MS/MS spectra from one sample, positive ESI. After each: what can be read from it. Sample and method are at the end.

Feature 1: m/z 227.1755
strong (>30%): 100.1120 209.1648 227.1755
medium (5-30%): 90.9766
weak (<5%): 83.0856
The ion is C12H23N2O2+. RT = 617 s.
Peak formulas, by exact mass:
- 83.0856 = C6H11+ (loss of C6H12N2O2)
- 100.1120 = C6H14N+ (loss of C6H9NO2)
- 209.1648 = C12H21N2O+ (loss of H2O)
- 227.1755 = precursor

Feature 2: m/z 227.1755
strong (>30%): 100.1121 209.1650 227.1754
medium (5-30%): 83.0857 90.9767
The ion is C12H23N2O2+. RT = 629 s.
Peak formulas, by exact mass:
- 83.0857 = C6H11+ (loss of C6H12N2O2)
- 100.1121 = C6H14N+ (loss of C6H9NO2)
- 209.1650 = C12H21N2O+ (loss of H2O)
- 227.1754 = precursor

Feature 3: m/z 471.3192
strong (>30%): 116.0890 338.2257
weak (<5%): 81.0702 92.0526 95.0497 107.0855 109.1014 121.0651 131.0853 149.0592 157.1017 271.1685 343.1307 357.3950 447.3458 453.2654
No confident match or formula. RT = 596 s

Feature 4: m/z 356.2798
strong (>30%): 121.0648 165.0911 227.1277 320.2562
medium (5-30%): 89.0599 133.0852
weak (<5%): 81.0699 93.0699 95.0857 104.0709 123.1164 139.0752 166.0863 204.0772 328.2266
The ion is C20H38NO4+. RT = 626 s.
Peak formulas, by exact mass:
- 121.0648 = C8H9O+
- 139.0752 = C8H11O2+
- 165.0911 = C10H13O2+ (loss of C10H25NO2)
- 227.1277 = C12H19O4+ (loss of C8H19N)

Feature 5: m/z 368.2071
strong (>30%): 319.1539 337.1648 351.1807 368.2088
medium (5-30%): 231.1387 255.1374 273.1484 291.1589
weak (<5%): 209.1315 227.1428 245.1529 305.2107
Ion C19H30NO6+, likely [M+NH4]+ of C19H26O6; structure open. RT = 585 s.
Peak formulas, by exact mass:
- 227.1428 = C16H19O+ (loss of C3H11NO5)
- 231.1387 = C15H19O2+ (loss of C4H11NO4)
- 245.1529 = C16H21O2+ (loss of C3H9NO4)
- 255.1374 = C17H19O2+ (loss of C2H11NO4)
- 273.1484 = C17H21O3+ (loss of C2H9NO3)
- 291.1589 = C17H23O4+ (loss of C2H7NO2)
- 319.1539 = C18H23O5+ (loss of CH7NO)
- 337.1648 = C18H25O6+ (loss of CH5N)
- 351.1807 = C19H27O6+ (loss of NH3)
- 368.2088 = precursor

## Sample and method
Source given for the study: environmental samples
Acquired on: Q Exactive
Preparation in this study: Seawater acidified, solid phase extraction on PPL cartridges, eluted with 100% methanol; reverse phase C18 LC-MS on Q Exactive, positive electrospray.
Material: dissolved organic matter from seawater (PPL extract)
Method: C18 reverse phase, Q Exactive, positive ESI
Extract: solid phase extraction (PPL), methanol
Title: Lab ETNP 2017 and 2018
